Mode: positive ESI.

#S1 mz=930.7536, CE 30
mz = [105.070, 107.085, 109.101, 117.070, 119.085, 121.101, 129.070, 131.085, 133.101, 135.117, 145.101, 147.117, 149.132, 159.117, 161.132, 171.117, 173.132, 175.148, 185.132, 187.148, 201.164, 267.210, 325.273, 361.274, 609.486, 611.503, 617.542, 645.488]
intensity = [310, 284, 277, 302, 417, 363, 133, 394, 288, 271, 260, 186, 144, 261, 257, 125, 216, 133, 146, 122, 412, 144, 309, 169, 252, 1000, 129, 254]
ann = ["C8H9+", "C8H11+", "C8H13+", "C9H9+", "C9H11+", "C9H13+", "C10H9+", "C10H11+", "C10H13+", "C10H15+", "C11H13+", "C11H15+", "C11H17+", "C12H15+", "C12H17+", "C13H15+", "C13H17+", "C13H19+", "C14H17+", "C14H19+", "C15H21+", "C20H27+", "C20H37O3+", "C23H37O3+", "C40H65O4+", "C40H67O4+", "", "C43H65O4+"]
Annotation: triacylglycerol; TG 57:10; C60H96O6; [M+NH4]+. RT 1210 s.

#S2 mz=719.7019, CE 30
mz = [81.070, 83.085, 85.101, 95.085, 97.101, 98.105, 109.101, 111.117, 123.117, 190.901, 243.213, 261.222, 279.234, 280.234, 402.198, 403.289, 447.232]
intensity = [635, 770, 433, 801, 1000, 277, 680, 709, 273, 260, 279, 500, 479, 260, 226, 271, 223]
ann = ["C6H9+", "C6H11+", "C6H13+", "C7H11+", "C7H13+", "", "C8H13+", "C8H15+", "C9H15+", "", "", "", "", "", "", "", ""]
Annotation: Composition C46H91N2O3+; not identified further. Another ion of the same compound would help confirm this. RT 1210 s.

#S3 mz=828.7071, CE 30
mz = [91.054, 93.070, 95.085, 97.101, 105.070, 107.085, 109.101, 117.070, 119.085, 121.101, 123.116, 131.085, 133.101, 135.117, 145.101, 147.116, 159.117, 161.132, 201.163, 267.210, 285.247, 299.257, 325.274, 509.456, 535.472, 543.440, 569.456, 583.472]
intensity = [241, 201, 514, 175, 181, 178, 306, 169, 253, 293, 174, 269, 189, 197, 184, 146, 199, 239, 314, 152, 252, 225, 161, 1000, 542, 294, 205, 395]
ann = ["C7H7+", "C7H9+", "C7H11+", "C7H13+", "C8H9+", "C8H11+", "C8H13+", "C9H9+", "C9H11+", "C9H13+", "C9H15+", "C10H11+", "C10H13+", "C10H15+", "C11H13+", "C11H15+", "C12H15+", "C12H17+", "C15H21+", "C20H27+", "", "C18H35O3+", "C20H37O3+", "C32H61O4+", "C34H63O4+", "C35H59O4+", "C37H61O4+", "C38H63O4+"]
Annotation: Lipid: TG 49:5 (C52H90O6, [M+NH4]+). Sum composition; the individual chains are not resolved. RT 1212 s.

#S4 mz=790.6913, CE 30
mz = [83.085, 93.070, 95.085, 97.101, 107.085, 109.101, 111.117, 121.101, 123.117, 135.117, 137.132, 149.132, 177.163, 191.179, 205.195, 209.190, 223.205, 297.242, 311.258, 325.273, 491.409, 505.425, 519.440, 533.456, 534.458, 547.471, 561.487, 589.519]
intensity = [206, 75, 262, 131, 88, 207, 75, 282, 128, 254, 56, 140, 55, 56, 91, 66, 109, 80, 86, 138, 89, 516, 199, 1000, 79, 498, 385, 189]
ann = ["C6H11+", "C7H9+", "C7H11+", "C7H13+", "C8H11+", "C8H13+", "C8H15+", "C9H13+", "C9H15+", "C10H15+", "C10H17+", "C11H17+", "C13H21+", "C14H23+", "C15H25+", "C14H25O+", "C15H27O+", "C18H33O3+", "C19H35O3+", "C20H37O3+", "C31H55O4+", "C32H57O4+", "C33H59O4+", "C34H61O4+", "", "C35H63O4+", "C36H65O4+", "C38H69O4+"]
Annotation: Level 3: TG 46:3 | C49H88O6 | [M+NH4]+. Only the total of carbons and double bonds is known. RT 1212 s.

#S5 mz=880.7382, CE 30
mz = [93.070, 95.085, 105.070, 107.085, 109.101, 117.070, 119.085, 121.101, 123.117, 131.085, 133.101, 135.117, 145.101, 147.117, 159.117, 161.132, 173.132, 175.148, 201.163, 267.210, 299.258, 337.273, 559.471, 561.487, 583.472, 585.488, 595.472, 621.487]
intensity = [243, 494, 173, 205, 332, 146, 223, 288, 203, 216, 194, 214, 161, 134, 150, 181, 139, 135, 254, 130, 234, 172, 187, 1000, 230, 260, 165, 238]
ann = ["C7H9+", "C7H11+", "C8H9+", "C8H11+", "C8H13+", "C9H9+", "C9H11+", "C9H13+", "C9H15+", "C10H11+", "C10H13+", "C10H15+", "C11H13+", "C11H15+", "C12H15+", "C12H17+", "C13H17+", "C13H19+", "C15H21+", "C20H27+", "C18H35O3+", "C21H37O3+", "C36H63O4+", "C36H65O4+", "C38H63O4+", "C38H65O4+", "C39H63O4+", "C41H65O4+"]
Annotation: triacylglycerol; TG 53:7; C56H94O6; [M+NH4]+. Only the total of carbons and double bonds is known. RT 1212 s.

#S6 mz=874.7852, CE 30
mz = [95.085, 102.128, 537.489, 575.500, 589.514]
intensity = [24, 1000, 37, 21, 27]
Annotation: Composition C55H104NO6+; not identified further. RT 1212 s.

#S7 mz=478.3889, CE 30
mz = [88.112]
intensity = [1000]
ann = ["C5H14N+"]
Annotation: Composition C29H52NO4+; not identified further. RT 1213 s.

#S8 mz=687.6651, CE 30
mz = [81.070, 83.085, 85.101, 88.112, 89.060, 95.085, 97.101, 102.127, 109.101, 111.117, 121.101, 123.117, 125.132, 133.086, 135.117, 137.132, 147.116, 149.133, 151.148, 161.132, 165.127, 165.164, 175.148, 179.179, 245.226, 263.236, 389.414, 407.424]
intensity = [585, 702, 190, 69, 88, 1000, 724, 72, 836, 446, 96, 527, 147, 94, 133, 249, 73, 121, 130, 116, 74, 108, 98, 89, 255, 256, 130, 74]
ann = ["C6H9+", "C6H11+", "C6H13+", "", "", "C7H11+", "C7H13+", "", "C8H13+", "C8H15+", "C9H13+", "C9H15+", "C9H17+", "", "C10H15+", "C10H17+", "C11H15+", "C11H17+", "C11H19+", "C12H17+", "C11H17O+", "C12H21+", "C13H19+", "C13H23+", "C18H29+", "C18H31O+", "C28H53+", "C28H55O+"]
Annotation: Likely formula C46H86O3 ([M+H]+, ion C46H87O3+). RT 1214 s.

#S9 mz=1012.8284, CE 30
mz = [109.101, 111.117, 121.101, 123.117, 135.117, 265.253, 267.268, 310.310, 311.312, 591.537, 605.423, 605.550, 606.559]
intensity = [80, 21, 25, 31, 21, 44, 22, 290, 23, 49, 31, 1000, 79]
ann = ["C8H13+", "", "", "", "", "", "", "C20H40NO+", "", "", "", "C39H73O4+", ""]
Annotation: Likely formula C59H114NO9P ([M+H]+, ion C59H115NO9P+). Class: Glycerophospholipids. RT 1214 s.
Possible structures for C59H114NO9P [M+H]+ (probability): CCCCCCCCC=CCCCCCCCC(=O)OC(COC(=O)CCCCCCCCCCCCCCCCC)COP(=O)(O)OCCNC(=O)CCCCCCCCCCCCCCCCC (0.45) | CCCCCCCCC=CCCCCCCCCCCCCCCCC(=O)OC(COC(=O)CCCCCCCCC)COP(=O)(O)OCCNC(=O)CCCCCCCCCCCCCCCCC (0.03) | something else (0.52)

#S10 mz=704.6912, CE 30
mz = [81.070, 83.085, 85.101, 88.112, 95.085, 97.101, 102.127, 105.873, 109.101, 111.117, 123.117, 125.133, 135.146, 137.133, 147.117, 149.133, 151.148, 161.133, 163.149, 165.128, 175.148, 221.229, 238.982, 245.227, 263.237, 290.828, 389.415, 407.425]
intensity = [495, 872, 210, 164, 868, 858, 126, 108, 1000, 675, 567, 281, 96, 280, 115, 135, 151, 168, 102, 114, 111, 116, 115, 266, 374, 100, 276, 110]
ann = ["C6H9+", "C6H11+", "C6H13+", "", "C7H11+", "C7H13+", "", "", "C8H13+", "C8H15+", "C9H15+", "C9H17+", "", "C10H17+", "C11H15+", "", "C11H19+", "C12H17+", "", "", "C13H19+", "", "", "", "C18H31O+", "", "", ""]
Annotation: Composition C46H90NO3+; not identified further. RT 1215 s.

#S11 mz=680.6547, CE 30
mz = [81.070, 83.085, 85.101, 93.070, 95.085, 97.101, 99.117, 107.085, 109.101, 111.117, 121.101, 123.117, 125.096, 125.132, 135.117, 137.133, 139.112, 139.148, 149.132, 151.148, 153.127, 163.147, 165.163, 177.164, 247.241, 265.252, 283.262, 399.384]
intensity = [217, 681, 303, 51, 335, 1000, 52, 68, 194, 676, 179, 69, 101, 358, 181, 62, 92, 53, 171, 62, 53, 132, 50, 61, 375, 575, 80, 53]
ann = ["C6H9+", "C6H11+", "C6H13+", "C7H9+", "C7H11+", "C7H13+", "C7H15+", "C8H11+", "C8H13+", "C8H15+", "C9H13+", "C9H15+", "C8H13O+", "C9H17+", "C10H15+", "C10H17+", "C9H15O+", "C10H19+", "C11H17+", "C11H19+", "C10H17O+", "C12H19+", "C12H21+", "C13H21+", "C18H31+", "C18H33O+", "C18H35O2+", ""]
Annotation: Likely formula C43H82O4 ([M+NH4]+, ion C43H86NO4+). RT 1215 s.

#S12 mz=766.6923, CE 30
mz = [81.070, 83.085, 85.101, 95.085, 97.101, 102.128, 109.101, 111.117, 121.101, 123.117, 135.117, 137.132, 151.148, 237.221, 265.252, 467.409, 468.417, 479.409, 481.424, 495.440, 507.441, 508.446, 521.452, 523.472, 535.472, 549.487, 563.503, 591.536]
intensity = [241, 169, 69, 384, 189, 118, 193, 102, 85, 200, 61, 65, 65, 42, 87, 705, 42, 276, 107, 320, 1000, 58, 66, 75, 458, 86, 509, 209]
ann = ["C6H9+", "C6H11+", "C6H13+", "C7H11+", "C7H13+", "", "C8H13+", "C8H15+", "C9H13+", "C9H15+", "C10H15+", "C10H17+", "C11H19+", "C16H29O+", "C18H33O+", "C29H55O4+", "", "C30H55O4+", "C30H57O4+", "C31H59O4+", "C32H59O4+", "", "", "C33H63O4+", "C34H63O4+", "C35H65O4+", "C36H67O4+", ""]
Annotation: Composition C47H92NO6+; not identified further. RT 1215 s.

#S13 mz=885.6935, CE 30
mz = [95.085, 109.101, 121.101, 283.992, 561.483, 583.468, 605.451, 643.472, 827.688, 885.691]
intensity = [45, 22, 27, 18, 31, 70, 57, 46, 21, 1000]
ann = ["C7H11+", "C8H13+", "C9H13+", "", "C34H66NaO4+", "C36H64NaO4+", "C38H62NaO4+", "", "", "precursor"]
Annotation: Likely formula C56H94O6 ([M+Na]+, ion C56H94NaO6+). Class: Glycerolipids. RT 1215 s.

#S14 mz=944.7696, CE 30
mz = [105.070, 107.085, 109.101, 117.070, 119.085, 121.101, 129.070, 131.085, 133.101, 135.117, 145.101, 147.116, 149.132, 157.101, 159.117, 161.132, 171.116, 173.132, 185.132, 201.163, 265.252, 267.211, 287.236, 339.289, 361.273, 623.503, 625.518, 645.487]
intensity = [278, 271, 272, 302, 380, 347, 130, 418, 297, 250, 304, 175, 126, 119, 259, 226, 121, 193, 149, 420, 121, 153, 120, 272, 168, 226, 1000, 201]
ann = ["C8H9+", "C8H11+", "C8H13+", "C9H9+", "C9H11+", "C9H13+", "C10H9+", "C10H11+", "C10H13+", "C10H15+", "C11H13+", "C11H15+", "C11H17+", "C12H13+", "C12H15+", "C12H17+", "C13H15+", "C13H17+", "C14H17+", "C15H21+", "C18H33O+", "C20H27+", "C20H31O+", "C21H39O3+", "C23H37O3+", "C41H67O4+", "C41H69O4+", "C43H65O4+"]
Annotation: [M+NH4]+ of TG 58:10, C61H98O6 (rule-based lipid annotation). RT 1216 s.

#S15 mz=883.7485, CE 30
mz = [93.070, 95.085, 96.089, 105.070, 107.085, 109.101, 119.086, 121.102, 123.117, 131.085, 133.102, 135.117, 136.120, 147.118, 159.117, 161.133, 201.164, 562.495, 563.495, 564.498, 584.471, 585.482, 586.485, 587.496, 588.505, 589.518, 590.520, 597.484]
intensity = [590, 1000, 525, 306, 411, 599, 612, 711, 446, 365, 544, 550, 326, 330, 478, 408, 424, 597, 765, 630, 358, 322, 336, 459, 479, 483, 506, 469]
ann = ["C7H9+", "C7H11+", "", "C8H9+", "C8H11+", "C8H13+", "C9H11+", "C9H13+", "C9H15+", "C10H11+", "C10H13+", "C10H15+", "", "", "C12H15+", "C12H17+", "C15H21+", "C36H66O4+•", "", "C35H66NO4+", "", "C33H65N2O6+", "", "", "", "C38H69O4+", "", ""]
Annotation: Composition C55H99N2O6+; not identified further. Another ion of the same compound would help confirm this. RT 1216 s.

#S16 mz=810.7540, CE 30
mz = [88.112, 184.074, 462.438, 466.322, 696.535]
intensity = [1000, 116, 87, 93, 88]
ann = ["C5H14N+", "", "", "", ""]
Annotation: Composition C50H100NO6+; not identified further. RT 1216 s.

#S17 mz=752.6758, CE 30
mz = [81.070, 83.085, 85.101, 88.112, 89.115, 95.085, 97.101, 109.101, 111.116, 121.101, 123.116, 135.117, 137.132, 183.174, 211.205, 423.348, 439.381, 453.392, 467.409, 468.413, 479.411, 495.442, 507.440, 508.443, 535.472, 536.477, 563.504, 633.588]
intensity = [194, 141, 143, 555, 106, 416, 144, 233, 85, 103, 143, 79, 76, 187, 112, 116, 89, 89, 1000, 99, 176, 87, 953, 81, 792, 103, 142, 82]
ann = ["C6H9+", "C6H11+", "C6H13+", "", "", "C7H11+", "C7H13+", "C8H13+", "C8H15+", "C9H13+", "C9H15+", "C10H15+", "C10H17+", "C12H23O+", "C14H27O+", "", "", "C28H53O4+", "C29H55O4+", "", "", "", "C32H59O4+", "", "C34H63O4+", "", "", ""]
Annotation: Composition C46H90NO6+; not identified further. RT 1217 s.

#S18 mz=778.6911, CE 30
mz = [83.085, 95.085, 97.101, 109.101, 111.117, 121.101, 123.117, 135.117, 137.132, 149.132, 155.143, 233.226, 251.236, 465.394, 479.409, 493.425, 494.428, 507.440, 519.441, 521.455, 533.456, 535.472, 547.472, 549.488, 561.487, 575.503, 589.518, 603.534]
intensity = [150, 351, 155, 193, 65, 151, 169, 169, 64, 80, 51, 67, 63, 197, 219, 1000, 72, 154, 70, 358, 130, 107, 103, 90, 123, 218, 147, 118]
ann = ["C6H11+", "C7H11+", "C7H13+", "C8H13+", "C8H15+", "C9H13+", "C9H15+", "C10H15+", "C10H17+", "C11H17+", "C10H19O+", "C17H29+", "C17H31O+", "C29H53O4+", "C30H55O4+", "C31H57O4+", "", "C32H59O4+", "", "C33H61O4+", "C34H61O4+", "C34H63O4+", "C35H63O4+", "C35H65O4+", "C36H65O4+", "C37H67O4+", "C38H69O4+", "C39H71O4+"]
Annotation: [M+NH4]+ of TG 45:2, C48H88O6 (rule-based lipid annotation). Only the total of carbons and double bonds is known. RT 1218 s.

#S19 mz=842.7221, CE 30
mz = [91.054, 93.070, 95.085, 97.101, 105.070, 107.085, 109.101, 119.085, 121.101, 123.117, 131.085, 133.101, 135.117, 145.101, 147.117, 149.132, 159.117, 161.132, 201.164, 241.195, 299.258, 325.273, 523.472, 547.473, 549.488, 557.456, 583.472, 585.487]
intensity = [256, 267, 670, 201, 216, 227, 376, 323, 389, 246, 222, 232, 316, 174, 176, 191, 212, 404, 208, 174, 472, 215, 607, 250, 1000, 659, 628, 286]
ann = ["C7H7+", "C7H9+", "C7H11+", "C7H13+", "C8H9+", "C8H11+", "C8H13+", "C9H11+", "C9H13+", "C9H15+", "C10H11+", "C10H13+", "C10H15+", "C11H13+", "C11H15+", "C11H17+", "C12H15+", "C12H17+", "C15H21+", "C18H25+", "C18H35O3+", "C20H37O3+", "C33H63O4+", "", "C35H65O4+", "C36H61O4+", "C38H63O4+", "C38H65O4+"]
Annotation: [M+NH4]+ of TG 50:5, C53H92O6 (rule-based lipid annotation). Sum composition; the individual chains are not resolved. RT 1219 s.

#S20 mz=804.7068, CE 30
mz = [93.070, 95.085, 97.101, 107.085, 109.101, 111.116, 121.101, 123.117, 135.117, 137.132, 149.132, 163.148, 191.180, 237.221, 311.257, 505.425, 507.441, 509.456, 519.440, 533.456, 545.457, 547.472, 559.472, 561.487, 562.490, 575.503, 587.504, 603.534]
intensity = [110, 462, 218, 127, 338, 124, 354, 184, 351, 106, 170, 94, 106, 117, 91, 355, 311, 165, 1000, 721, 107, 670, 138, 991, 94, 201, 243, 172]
ann = ["C7H9+", "C7H11+", "C7H13+", "C8H11+", "C8H13+", "C8H15+", "C9H13+", "C9H15+", "C10H15+", "C10H17+", "C11H17+", "C12H19+", "C14H23+", "C16H29O+", "C19H35O3+", "C32H57O4+", "C32H59O4+", "C32H61O4+", "C33H59O4+", "C34H61O4+", "C35H61O4+", "C35H63O4+", "C36H63O4+", "C36H65O4+", "", "C37H67O4+", "C38H67O4+", "C39H71O4+"]
Annotation: Level 3: TG 47:3 | C50H90O6 | [M+NH4]+. RT 1219 s.

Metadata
Organism or sample type: Caenorhabditis elegans
MS platform: Thermo Orbitrap ID-X Tribrid
Time: day 1 adult
Genotype: wild type
Material: whole worms (day 1 adults)
Method: positive mode lipidomics, C18
Medium: NGM plates with OP50, 51 mM NaCl
This injection: sample source: C.Elegans tissue
Data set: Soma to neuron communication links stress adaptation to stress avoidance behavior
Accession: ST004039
